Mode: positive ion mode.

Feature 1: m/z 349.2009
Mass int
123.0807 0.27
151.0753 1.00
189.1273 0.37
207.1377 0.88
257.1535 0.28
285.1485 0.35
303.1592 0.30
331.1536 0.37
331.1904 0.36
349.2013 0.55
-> Composition C20H29O5+; not identified further. Estimated probability 1.00. Observed at 7.2 min.
Assigned peaks: 123.0807 = C8H11O+ | 151.0753 = C9H11O2+ (loss of C11H18O3) | 189.1273 = C13H17O+ (loss of C7H12O4) | 207.1377 = C13H19O2+ (loss of C7H10O3) | 257.1535 = C17H21O2+ (loss of C3H8O3) | 285.1485 = C18H21O3+ (loss of C2H8O2) | 303.1592 = C18H23O4+ (loss of C2H6O) | 331.1904 = C20H27O4+ (loss of H2O) | 349.2013 = C20H29O5+ (precursor)

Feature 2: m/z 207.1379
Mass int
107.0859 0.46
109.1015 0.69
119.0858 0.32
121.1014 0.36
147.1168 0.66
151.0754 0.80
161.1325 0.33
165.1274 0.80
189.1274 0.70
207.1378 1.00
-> Composition C13H19O2+; not identified further. Estimated probability 1.00. Observed at 7.1 min.
Assigned peaks: 107.0859 = C8H11+ (loss of C5H8O2) | 109.1015 = C8H13+ (loss of C5H6O2) | 119.0858 = C9H11+ (loss of C4H8O2) | 147.1168 = C11H15+ (loss of C2H4O2) | 151.0754 = C9H11O2+ (loss of C4H8) | 161.1325 = C12H17+ (loss of CH2O2) | 165.1274 = C11H17O+ (loss of C2H2O) | 189.1274 = C13H17O+ (loss of H2O) | 207.1378 = C13H19O2+ (precursor)

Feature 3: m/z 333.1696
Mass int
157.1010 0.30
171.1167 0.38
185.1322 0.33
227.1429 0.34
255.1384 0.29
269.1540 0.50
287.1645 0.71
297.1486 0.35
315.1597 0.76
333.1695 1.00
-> Composition C19H25O5+; not identified further. Estimated probability 1.00. Observed at 7.0 min.
Assigned peaks: 171.1167 = C13H15+ (loss of C6H10O5) | 185.1322 = C14H17+ (loss of C5H8O5) | 227.1429 = C16H19O+ (loss of C3H6O4) | 255.1384 = C17H19O2+ (loss of C2H6O3) | 269.1540 = C18H21O2+ (loss of CH2O2 + H2O) | 287.1645 = C18H23O3+ (loss of CH2O2) | 297.1486 = C19H21O3+ (loss of 2 H2O) | 315.1597 = C19H23O4+ (loss of H2O) | 333.1695 = C19H25O5+ (precursor)

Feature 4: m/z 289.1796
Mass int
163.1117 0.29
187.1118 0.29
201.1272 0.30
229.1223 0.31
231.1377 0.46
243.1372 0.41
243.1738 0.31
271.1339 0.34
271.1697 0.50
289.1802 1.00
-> Composition C18H25O3+; not identified further. Estimated probability 0.98. Observed at 7.2 min.
Chance of each structure for C18H24O3 [M+H]+: CC(=O)C=CC=C(C)C=CC1=C(C)C(=O)C(O)CC1(C)C, p=0.07 | Hynapene B, CC1=C(C=CC=CC(=O)O)C2C(C)CC(C)CC2CC1=O, p=0.04 | not listed, p=0.89
Assigned peaks: 163.1117 = C11H15O+ (loss of C7H10O2) | 187.1118 = C13H15O+ (loss of C5H10O2) | 201.1272 = C14H17O+ (loss of C4H8O2) | 229.1223 = C15H17O2+ (loss of C3H8O) | 231.1377 = C15H19O2+ (loss of C3H6O) | 271.1697 = C18H23O2+ (loss of H2O) | 289.1802 = C18H25O3+ (precursor)

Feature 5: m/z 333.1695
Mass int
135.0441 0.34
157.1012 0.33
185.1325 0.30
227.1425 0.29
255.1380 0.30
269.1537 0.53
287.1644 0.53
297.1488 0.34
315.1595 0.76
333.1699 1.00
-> Composition C19H25O5+; not identified further. Estimated probability 1.00. Observed at 7.1 min.
Assigned peaks: 135.0441 = C8H7O2+ (loss of C11H18O3) | 185.1325 = C14H17+ (loss of C5H8O5) | 255.1380 = C17H19O2+ (loss of C2H6O3) | 269.1537 = C18H21O2+ (loss of CH2O2 + H2O) | 287.1644 = C18H23O3+ (loss of CH2O2) | 297.1488 = C19H21O3+ (loss of 2 H2O) | 315.1595 = C19H23O4+ (loss of H2O) | 333.1699 = C19H25O5+ (precursor)

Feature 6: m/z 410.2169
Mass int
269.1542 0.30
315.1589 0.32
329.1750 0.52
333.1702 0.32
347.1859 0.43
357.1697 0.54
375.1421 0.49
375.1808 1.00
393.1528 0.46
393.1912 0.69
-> Likely formula C21H28O7 ([M+NH4]+, ion C21H32NO7+). Estimated probability 0.97. Observed at 7.2 min.
Assigned peaks: 269.1542 = C18H21O2+ (loss of C3H11NO5) | 315.1589 = C19H23O4+ (loss of C2H9NO3) | 329.1750 = C20H25O4+ (loss of CH7NO3) | 333.1702 = C19H25O5+ (loss of C2H7NO2) | 347.1859 = C20H27O5+ (loss of CH5NO2) | 357.1697 = C21H25O5+ (loss of 2 H2O + NH3) | 375.1808 = C21H27O6+ (loss of H2O + NH3) | 393.1912 = C21H29O7+ (loss of NH3)

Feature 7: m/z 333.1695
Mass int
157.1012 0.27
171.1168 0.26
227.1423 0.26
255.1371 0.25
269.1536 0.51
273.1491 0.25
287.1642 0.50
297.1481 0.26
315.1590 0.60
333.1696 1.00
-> Composition C19H25O5+; not identified further. Estimated probability 1.00. Observed at 6.9 min.
Assigned peaks: 171.1168 = C13H15+ (loss of C6H10O5) | 269.1536 = C18H21O2+ (loss of CH2O2 + H2O) | 273.1491 = C17H21O3+ (loss of C2H4O2) | 287.1642 = C18H23O3+ (loss of CH2O2) | 315.1590 = C19H23O4+ (loss of H2O) | 333.1696 = C19H25O5+ (precursor)

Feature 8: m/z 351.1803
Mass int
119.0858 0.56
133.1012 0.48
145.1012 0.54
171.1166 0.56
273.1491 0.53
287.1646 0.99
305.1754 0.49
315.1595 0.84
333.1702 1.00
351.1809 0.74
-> Composition C19H27O6+; not identified further. Estimated probability 1.00. Observed at 7.0 min.
Assigned peaks: 119.0858 = C9H11+ | 171.1166 = C13H15+ (loss of C6H12O6) | 273.1491 = C17H21O3+ (loss of C2H6O3) | 287.1646 = C18H23O3+ (loss of CH2O2 + H2O) | 305.1754 = C18H25O4+ (loss of CH2O2) | 315.1595 = C19H23O4+ (loss of 2 H2O) | 333.1702 = C19H25O5+ (loss of H2O) | 351.1809 = C19H27O6+ (precursor)

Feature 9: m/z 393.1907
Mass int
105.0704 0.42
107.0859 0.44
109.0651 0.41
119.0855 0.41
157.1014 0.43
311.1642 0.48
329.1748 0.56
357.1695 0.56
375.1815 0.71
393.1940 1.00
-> Composition C21H29O7+; not identified further. Estimated probability 1.00. Observed at 7.2 min.
Assigned peaks: 105.0704 = C8H9+ | 107.0859 = C8H11+ | 109.0651 = C7H9O+ | 119.0855 = C9H11+ | 311.1642 = C20H23O3+ (loss of CH6O4) | 329.1748 = C20H25O4+ (loss of CH2O2 + H2O) | 357.1695 = C21H25O5+ (loss of 2 H2O) | 375.1815 = C21H27O6+ (loss of H2O) | 393.1940 = C21H29O7+ (precursor)

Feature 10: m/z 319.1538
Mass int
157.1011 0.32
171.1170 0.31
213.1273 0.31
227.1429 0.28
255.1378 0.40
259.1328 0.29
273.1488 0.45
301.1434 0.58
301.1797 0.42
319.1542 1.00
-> Composition C18H23O5+; not identified further. May be an in-source fragment. Estimated probability 1.00. Observed at 7.2 min.
Assigned peaks: 171.1170 = C13H15+ (loss of C5H8O5) | 213.1273 = C15H17O+ (loss of C3H6O4) | 227.1429 = C16H19O+ (loss of C2H4O4) | 255.1378 = C17H19O2+ (loss of CH2O2 + H2O) | 259.1328 = C16H19O3+ (loss of C2H4O2) | 273.1488 = C17H21O3+ (loss of CH2O2) | 301.1434 = C18H21O4+ (loss of H2O) | 319.1542 = C18H23O5+ (precursor)

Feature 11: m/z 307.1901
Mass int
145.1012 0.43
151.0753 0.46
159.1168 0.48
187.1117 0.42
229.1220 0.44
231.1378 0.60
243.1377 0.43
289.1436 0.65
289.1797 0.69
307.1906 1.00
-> Composition C18H27O4+; not identified further. Estimated probability 1.00. Observed at 7.2 min.
Assigned peaks: 151.0753 = C9H11O2+ (loss of C9H16O2) | 187.1117 = C13H15O+ (loss of C5H12O3) | 229.1220 = C15H17O2+ (loss of C3H10O2) | 231.1378 = C15H19O2+ (loss of C3H8O2) | 243.1377 = C16H19O2+ (loss of C2H8O2) | 289.1797 = C18H25O3+ (loss of H2O) | 307.1906 = C18H27O4+ (precursor)

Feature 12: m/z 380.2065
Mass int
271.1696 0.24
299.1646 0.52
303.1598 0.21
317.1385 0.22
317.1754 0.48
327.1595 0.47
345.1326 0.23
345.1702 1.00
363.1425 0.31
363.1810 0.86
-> Likely formula C20H26O6 ([M+NH4]+, ion C20H30NO6+). Estimated probability 0.98. Observed at 7.0 min.
Assigned peaks: 271.1696 = C18H23O2+ (loss of C2H7NO4) | 299.1646 = C19H23O3+ (loss of CH7NO3) | 303.1598 = C18H23O4+ (loss of C2H7NO2) | 317.1385 = C18H21O5+ (loss of C2H9NO) | 317.1754 = C19H25O4+ (loss of CH5NO2) | 327.1595 = C20H23O4+ (loss of 2 H2O + NH3) | 345.1702 = C20H25O5+ (loss of H2O + NH3) | 363.1810 = C20H27O6+ (loss of NH3)

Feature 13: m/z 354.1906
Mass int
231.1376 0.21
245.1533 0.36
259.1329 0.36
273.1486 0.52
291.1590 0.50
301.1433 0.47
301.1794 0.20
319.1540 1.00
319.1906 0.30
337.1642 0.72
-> Likely formula C18H24O6 ([M+NH4]+, ion C18H28NO6+). Estimated probability 0.98. Observed at 7.2 min.
Assigned peaks: 231.1376 = C15H19O2+ (loss of C3H9NO4) | 245.1533 = C16H21O2+ (loss of C2H7NO4) | 259.1329 = C16H19O3+ (loss of C2H9NO3) | 273.1486 = C17H21O3+ (loss of CH7NO3) | 291.1590 = C17H23O4+ (loss of CH5NO2) | 301.1433 = C18H21O4+ (loss of 2 H2O + NH3) | 319.1540 = C18H23O5+ (loss of H2O + NH3)

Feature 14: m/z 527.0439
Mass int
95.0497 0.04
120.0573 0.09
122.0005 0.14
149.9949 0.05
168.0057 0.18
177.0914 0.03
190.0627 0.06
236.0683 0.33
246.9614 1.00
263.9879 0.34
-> Not annotated. Observed at 7.0 min.

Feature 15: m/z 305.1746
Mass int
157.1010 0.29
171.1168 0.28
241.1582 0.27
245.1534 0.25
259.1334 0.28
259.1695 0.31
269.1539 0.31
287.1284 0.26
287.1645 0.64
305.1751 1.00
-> Composition C18H25O4+; not identified further. Estimated probability 1.00. Observed at 7.1 min.
Assigned peaks: 171.1168 = C13H15+ (loss of C5H10O4) | 245.1534 = C16H21O2+ (loss of C2H4O2) | 259.1334 = C16H19O3+ (loss of C2H6O) | 259.1695 = C17H23O2+ (loss of CH2O2) | 269.1539 = C18H21O2+ (loss of 2 H2O) | 287.1645 = C18H23O3+ (loss of H2O) | 305.1751 = C18H25O4+ (precursor)

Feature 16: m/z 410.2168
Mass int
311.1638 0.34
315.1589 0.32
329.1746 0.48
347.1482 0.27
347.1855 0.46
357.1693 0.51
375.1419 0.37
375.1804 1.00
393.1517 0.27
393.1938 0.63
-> Likely formula C21H28O7 ([M+NH4]+, ion C21H32NO7+). Estimated probability 0.94. Observed at 7.3 min.
Assigned peaks: 347.1855 = C20H27O5+ (loss of CH5NO2) | 375.1804 = C21H27O6+ (loss of H2O + NH3)

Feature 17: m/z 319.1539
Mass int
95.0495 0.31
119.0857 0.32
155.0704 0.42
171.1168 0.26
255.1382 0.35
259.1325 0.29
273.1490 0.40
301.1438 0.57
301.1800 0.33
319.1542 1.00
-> Composition C18H23O5+; not identified further. Estimated probability 1.00. Observed at 7.1 min.
Assigned peaks: 95.0495 = C6H7O+ | 119.0857 = C9H11+ | 155.0704 = C8H11O3+ (loss of C10H12O2) | 171.1168 = C13H15+ (loss of C5H8O5) | 255.1382 = C17H19O2+ (loss of CH2O2 + H2O) | 273.1490 = C17H21O3+ (loss of CH2O2) | 301.1438 = C18H21O4+ (loss of H2O) | 319.1542 = C18H23O5+ (precursor)

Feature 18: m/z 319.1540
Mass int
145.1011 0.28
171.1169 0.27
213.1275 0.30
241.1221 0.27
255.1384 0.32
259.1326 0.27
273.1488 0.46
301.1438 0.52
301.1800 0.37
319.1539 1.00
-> Composition C18H23O5+; not identified further. Estimated probability 1.00. Observed at 7.3 min.
Assigned peaks: 171.1169 = C13H15+ (loss of C5H8O5) | 213.1275 = C15H17O+ (loss of C3H6O4) | 241.1221 = C16H17O2+ (loss of C2H6O3) | 255.1384 = C17H19O2+ (loss of CH2O2 + H2O) | 259.1326 = C16H19O3+ (loss of C2H4O2) | 273.1488 = C17H21O3+ (loss of CH2O2) | 301.1438 = C18H21O4+ (loss of H2O) | 319.1539 = C18H23O5+ (precursor)

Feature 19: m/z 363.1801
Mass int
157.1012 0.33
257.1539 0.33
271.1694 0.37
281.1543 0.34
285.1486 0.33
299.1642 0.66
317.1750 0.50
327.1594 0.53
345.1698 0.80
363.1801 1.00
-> Composition C20H27O6+; not identified further. Estimated probability 1.00. Observed at 7.1 min.
Assigned peaks: 257.1539 = C17H21O2+ (loss of C3H6O4) | 271.1694 = C18H23O2+ (loss of C2H4O4) | 281.1543 = C19H21O2+ (loss of CH6O4) | 285.1486 = C18H21O3+ (loss of C2H6O3) | 299.1642 = C19H23O3+ (loss of CH2O2 + H2O) | 317.1750 = C19H25O4+ (loss of CH2O2) | 327.1594 = C20H23O4+ (loss of 2 H2O) | 345.1698 = C20H25O5+ (loss of H2O) | 363.1801 = C20H27O6+ (precursor)

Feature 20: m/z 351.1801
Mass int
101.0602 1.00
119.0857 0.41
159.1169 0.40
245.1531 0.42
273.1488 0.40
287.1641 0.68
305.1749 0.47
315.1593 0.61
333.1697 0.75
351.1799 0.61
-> Composition C19H27O6+; not identified further. Estimated probability 1.00. Observed at 7.1 min.
Assigned peaks: 101.0602 = C5H9O2+ | 119.0857 = C9H11+ | 273.1488 = C17H21O3+ (loss of C2H6O3) | 287.1641 = C18H23O3+ (loss of CH2O2 + H2O) | 305.1749 = C18H25O4+ (loss of CH2O2) | 315.1593 = C19H23O4+ (loss of 2 H2O) | 333.1697 = C19H25O5+ (loss of H2O) | 351.1799 = C19H27O6+ (precursor)

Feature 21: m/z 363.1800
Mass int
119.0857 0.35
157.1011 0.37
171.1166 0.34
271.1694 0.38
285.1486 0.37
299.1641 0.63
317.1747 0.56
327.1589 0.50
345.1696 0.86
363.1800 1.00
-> Composition C20H27O6+; not identified further. Estimated probability 1.00. Observed at 7.2 min.
Assigned peaks: 119.0857 = C9H11+ | 171.1166 = C13H15+ (loss of C7H12O6) | 271.1694 = C18H23O2+ (loss of C2H4O4) | 285.1486 = C18H21O3+ (loss of C2H6O3) | 299.1641 = C19H23O3+ (loss of CH2O2 + H2O) | 317.1747 = C19H25O4+ (loss of CH2O2) | 345.1696 = C20H25O5+ (loss of H2O) | 363.1800 = C20H27O6+ (precursor)

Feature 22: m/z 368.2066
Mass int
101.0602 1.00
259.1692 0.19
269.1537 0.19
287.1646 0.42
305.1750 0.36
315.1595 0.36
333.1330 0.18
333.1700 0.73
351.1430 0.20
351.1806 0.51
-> Likely formula C19H26O6 ([M+NH4]+, ion C19H30NO6+). Estimated probability 0.98. Observed at 7.2 min.
Assigned peaks: 101.0602 = C5H9O2+ | 259.1692 = C17H23O2+ (loss of C2H7NO4) | 269.1537 = C18H21O2+ (loss of CH9NO4) | 287.1646 = C18H23O3+ (loss of CH7NO3) | 305.1750 = C18H25O4+ (loss of CH5NO2) | 315.1595 = C19H23O4+ (loss of 2 H2O + NH3) | 333.1700 = C19H25O5+ (loss of H2O + NH3) | 351.1806 = C19H27O6+ (loss of NH3)

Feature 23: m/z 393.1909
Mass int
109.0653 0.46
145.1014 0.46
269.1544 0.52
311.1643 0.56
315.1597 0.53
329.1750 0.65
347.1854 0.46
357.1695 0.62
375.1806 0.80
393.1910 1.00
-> Likely formula C21H28O7 ([M+H]+, ion C21H29O7+). Estimated probability 0.86. Observed at 7.0 min.
Assigned peaks: 109.0653 = C7H9O+ | 269.1544 = C18H21O2+ (loss of C3H8O5) | 311.1643 = C20H23O3+ (loss of CH6O4) | 315.1597 = C19H23O4+ (loss of C2H6O3) | 329.1750 = C20H25O4+ (loss of CH2O2 + H2O) | 347.1854 = C20H27O5+ (loss of CH2O2) | 375.1806 = C21H27O6+ (loss of H2O) | 393.1910 = C21H29O7+ (precursor)

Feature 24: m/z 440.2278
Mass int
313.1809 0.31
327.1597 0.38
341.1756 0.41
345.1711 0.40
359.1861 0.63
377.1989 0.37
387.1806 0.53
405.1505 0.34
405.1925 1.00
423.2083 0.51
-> Composition C22H34NO8+; not identified further. Estimated probability 1.00. Observed at 7.1 min.
Assigned peaks: 313.1809 = C20H25O3+ (loss of C2H9NO5) | 327.1597 = C20H23O4+ (loss of C2H11NO4) | 341.1756 = C21H25O4+ (loss of CH9NO4) | 345.1711 = C20H25O5+ (loss of C2H9NO3) | 359.1861 = C21H27O5+ (loss of CH7NO3) | 387.1806 = C22H27O6+ (loss of 2 H2O + NH3) | 405.1925 = C22H29O7+ (loss of H2O + NH3)

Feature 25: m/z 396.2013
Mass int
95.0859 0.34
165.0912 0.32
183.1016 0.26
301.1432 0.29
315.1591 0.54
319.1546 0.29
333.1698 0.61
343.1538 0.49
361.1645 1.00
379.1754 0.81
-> Likely formula C20H26O7 ([M+NH4]+, ion C20H30NO7+). Estimated probability 0.95. Observed at 6.9 min.
Assigned peaks: 95.0859 = C7H11+ | 165.0912 = C10H13O2+ | 183.1016 = C10H15O3+ | 301.1432 = C18H21O4+ (loss of C2H9NO3) | 315.1591 = C19H23O4+ (loss of CH7NO3) | 319.1546 = C18H23O5+ (loss of C2H7NO2) | 333.1698 = C19H25O5+ (loss of CH5NO2) | 343.1538 = C20H23O5+ (loss of 2 H2O + NH3) | 361.1645 = C20H25O6+ (loss of H2O + NH3) | 379.1754 = C20H27O7+ (loss of NH3)

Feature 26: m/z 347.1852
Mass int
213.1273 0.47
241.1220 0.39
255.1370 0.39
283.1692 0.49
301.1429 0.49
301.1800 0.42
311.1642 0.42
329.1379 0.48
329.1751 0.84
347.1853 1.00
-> Composition C20H27O5+; not identified further. Estimated probability 1.00. Observed at 7.0 min.
Assigned peaks: 213.1273 = C15H17O+ (loss of C5H10O4) | 241.1220 = C16H17O2+ (loss of C4H10O3) | 283.1692 = C19H23O2+ (loss of CH2O2 + H2O) | 301.1800 = C19H25O3+ (loss of CH2O2) | 311.1642 = C20H23O3+ (loss of 2 H2O) | 329.1751 = C20H25O4+ (loss of H2O) | 347.1853 = C20H27O5+ (precursor)

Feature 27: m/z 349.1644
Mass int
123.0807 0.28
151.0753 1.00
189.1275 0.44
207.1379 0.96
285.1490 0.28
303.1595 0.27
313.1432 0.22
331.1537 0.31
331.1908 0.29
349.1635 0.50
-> Composition C19H25O6+; not identified further. Estimated probability 1.00. Observed at 7.2 min.
Assigned peaks: 123.0807 = C8H11O+ | 151.0753 = C9H11O2+ (loss of C10H14O4) | 189.1275 = C13H17O+ (loss of C6H8O5) | 207.1379 = C13H19O2+ (loss of C6H6O4) | 285.1490 = C18H21O3+ (loss of CH2O2 + H2O) | 303.1595 = C18H23O4+ (loss of CH2O2) | 349.1635 = C19H25O6+ (precursor)

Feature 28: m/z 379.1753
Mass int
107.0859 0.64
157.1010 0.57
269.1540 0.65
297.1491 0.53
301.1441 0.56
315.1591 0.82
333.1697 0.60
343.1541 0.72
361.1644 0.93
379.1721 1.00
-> Unknown. Observed at 7.1 min.

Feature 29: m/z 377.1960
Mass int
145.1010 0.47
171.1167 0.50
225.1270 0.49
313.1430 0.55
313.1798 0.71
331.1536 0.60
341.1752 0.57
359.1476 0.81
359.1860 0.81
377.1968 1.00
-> Likely formula C21H28O6 ([M+H]+, ion C21H29O6+). Estimated probability 0.92. Observed at 7.0 min.
Assigned peaks: 171.1167 = C13H15+ | 225.1270 = C16H17O+ (loss of C5H12O5) | 313.1798 = C20H25O3+ (loss of CH2O2 + H2O) | 341.1752 = C21H25O4+ (loss of 2 H2O) | 359.1860 = C21H27O5+ (loss of H2O) | 377.1968 = C21H29O6+ (precursor)

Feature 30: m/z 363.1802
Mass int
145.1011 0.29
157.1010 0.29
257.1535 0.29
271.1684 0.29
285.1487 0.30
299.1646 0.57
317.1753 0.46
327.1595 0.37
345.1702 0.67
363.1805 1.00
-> Composition C20H27O6+; not identified further. Estimated probability 1.00. Observed at 7.0 min.
Assigned peaks: 257.1535 = C17H21O2+ (loss of C3H6O4) | 285.1487 = C18H21O3+ (loss of C2H6O3) | 299.1646 = C19H23O3+ (loss of CH2O2 + H2O) | 317.1753 = C19H25O4+ (loss of CH2O2) | 327.1595 = C20H23O4+ (loss of 2 H2O) | 345.1702 = C20H25O5+ (loss of H2O) | 363.1805 = C20H27O6+ (precursor)

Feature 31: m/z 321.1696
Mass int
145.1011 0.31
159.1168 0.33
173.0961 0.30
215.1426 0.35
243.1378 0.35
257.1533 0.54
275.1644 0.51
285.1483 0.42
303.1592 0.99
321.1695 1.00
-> Likely formula C18H24O5 ([M+H]+, ion C18H25O5+). Estimated probability 0.92. Observed at 7.0 min.
Assigned peaks: 215.1426 = C15H19O+ (loss of C3H6O4) | 243.1378 = C16H19O2+ (loss of C2H6O3) | 257.1533 = C17H21O2+ (loss of CH2O2 + H2O) | 275.1644 = C17H23O3+ (loss of CH2O2) | 285.1483 = C18H21O3+ (loss of 2 H2O) | 303.1592 = C18H23O4+ (loss of H2O) | 321.1695 = C18H25O5+ (precursor)

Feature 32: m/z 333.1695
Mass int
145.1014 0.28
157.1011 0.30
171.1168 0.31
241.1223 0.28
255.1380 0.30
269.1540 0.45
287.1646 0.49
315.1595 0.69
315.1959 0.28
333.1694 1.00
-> Composition C19H25O5+; not identified further. Estimated probability 1.00. Observed at 7.2 min.
Assigned peaks: 171.1168 = C13H15+ (loss of C6H10O5) | 241.1223 = C16H17O2+ (loss of C3H8O3) | 255.1380 = C17H19O2+ (loss of C2H6O3) | 269.1540 = C18H21O2+ (loss of CH2O2 + H2O) | 287.1646 = C18H23O3+ (loss of CH2O2) | 315.1595 = C19H23O4+ (loss of H2O) | 333.1694 = C19H25O5+ (precursor)

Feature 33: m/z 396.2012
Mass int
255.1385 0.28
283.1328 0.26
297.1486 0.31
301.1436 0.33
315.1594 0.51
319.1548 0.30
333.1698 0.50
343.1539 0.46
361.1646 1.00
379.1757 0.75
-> Likely formula C20H26O7 ([M+NH4]+, ion C20H30NO7+). Estimated probability 0.97. Observed at 7.0 min.
Assigned peaks: 255.1385 = C17H19O2+ (loss of C3H11NO5) | 283.1328 = C18H19O3+ (loss of C2H11NO4) | 297.1486 = C19H21O3+ (loss of CH9NO4) | 301.1436 = C18H21O4+ (loss of C2H9NO3) | 315.1594 = C19H23O4+ (loss of CH7NO3) | 319.1548 = C18H23O5+ (loss of C2H7NO2) | 333.1698 = C19H25O5+ (loss of CH5NO2) | 343.1539 = C20H23O5+ (loss of 2 H2O + NH3) | 361.1646 = C20H25O6+ (loss of H2O + NH3) | 379.1757 = C20H27O7+ (loss of NH3)

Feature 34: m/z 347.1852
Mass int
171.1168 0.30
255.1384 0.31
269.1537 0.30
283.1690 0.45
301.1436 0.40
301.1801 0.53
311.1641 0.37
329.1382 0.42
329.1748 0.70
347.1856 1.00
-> Composition C20H27O5+; not identified further. Estimated probability 1.00. Observed at 7.2 min.
Assigned peaks: 171.1168 = C13H15+ (loss of C7H12O5) | 255.1384 = C17H19O2+ (loss of C3H8O3) | 269.1537 = C18H21O2+ (loss of C2H6O3) | 283.1690 = C19H23O2+ (loss of CH2O2 + H2O) | 301.1436 = C18H21O4+ (loss of C2H6O) | 301.1801 = C19H25O3+ (loss of CH2O2) | 311.1641 = C20H23O3+ (loss of 2 H2O) | 329.1748 = C20H25O4+ (loss of H2O) | 347.1856 = C20H27O5+ (precursor)

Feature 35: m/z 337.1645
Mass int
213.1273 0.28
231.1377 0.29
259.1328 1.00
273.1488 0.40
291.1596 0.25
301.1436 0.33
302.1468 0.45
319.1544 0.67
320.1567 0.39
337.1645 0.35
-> Likely formula C18H24O6 ([M+H]+, ion C18H25O6+). Estimated probability 0.97. Observed at 6.9 min.
Assigned peaks: 213.1273 = C15H17O+ (loss of C3H8O5) | 231.1377 = C15H19O2+ (loss of C3H6O4) | 259.1328 = C16H19O3+ (loss of C2H6O3) | 273.1488 = C17H21O3+ (loss of CH2O2 + H2O) | 291.1596 = C17H23O4+ (loss of CH2O2) | 301.1436 = C18H21O4+ (loss of 2 H2O) | 319.1544 = C18H23O5+ (loss of H2O) | 337.1645 = C18H25O6+ (precursor)

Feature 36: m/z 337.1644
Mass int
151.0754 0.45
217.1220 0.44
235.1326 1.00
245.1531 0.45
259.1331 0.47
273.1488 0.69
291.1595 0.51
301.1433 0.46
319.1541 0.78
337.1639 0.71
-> Composition C18H25O6+; not identified further. Estimated probability 1.00. Observed at 7.2 min.
Assigned peaks: 151.0754 = C9H11O2+ (loss of C9H14O4) | 217.1220 = C14H17O2+ (loss of C4H8O4) | 235.1326 = C14H19O3+ (loss of C4H6O3) | 259.1331 = C16H19O3+ (loss of C2H6O3) | 273.1488 = C17H21O3+ (loss of CH2O2 + H2O) | 291.1595 = C17H23O4+ (loss of CH2O2) | 301.1433 = C18H21O4+ (loss of 2 H2O) | 319.1541 = C18H23O5+ (loss of H2O) | 337.1639 = C18H25O6+ (precursor)

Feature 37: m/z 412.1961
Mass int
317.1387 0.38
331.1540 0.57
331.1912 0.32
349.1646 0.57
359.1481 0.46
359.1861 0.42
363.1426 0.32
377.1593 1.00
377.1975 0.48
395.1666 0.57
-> Likely formula C20H26O8 ([M+NH4]+, ion C20H30NO8+). Estimated probability 0.94. Observed at 7.0 min.
Assigned peaks: 317.1387 = C18H21O5+ (loss of C2H9NO3) | 331.1540 = C19H23O5+ (loss of CH7NO3) | 349.1646 = C19H25O6+ (loss of CH5NO2) | 377.1593 = C20H25O7+ (loss of H2O + NH3)

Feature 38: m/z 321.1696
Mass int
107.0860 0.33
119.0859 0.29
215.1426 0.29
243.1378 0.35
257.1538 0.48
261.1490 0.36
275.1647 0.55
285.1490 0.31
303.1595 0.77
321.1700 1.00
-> Likely formula C18H24O5 ([M+H]+, ion C18H25O5+). Estimated probability 0.89. Observed at 7.2 min.
Assigned peaks: 107.0860 = C8H11+ | 119.0859 = C9H11+ | 215.1426 = C15H19O+ (loss of C3H6O4) | 243.1378 = C16H19O2+ (loss of C2H6O3) | 257.1538 = C17H21O2+ (loss of CH2O2 + H2O) | 261.1490 = C16H21O3+ (loss of C2H4O2) | 275.1647 = C17H23O3+ (loss of CH2O2) | 285.1490 = C18H21O3+ (loss of 2 H2O) | 303.1595 = C18H23O4+ (loss of H2O) | 321.1700 = C18H25O5+ (precursor)

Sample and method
Source given for the study: environmental samples
Acquired on: Q Exactive
Preparation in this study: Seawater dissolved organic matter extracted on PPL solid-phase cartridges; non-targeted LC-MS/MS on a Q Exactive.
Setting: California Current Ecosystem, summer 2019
Extract: PPL solid-phase extraction
Material: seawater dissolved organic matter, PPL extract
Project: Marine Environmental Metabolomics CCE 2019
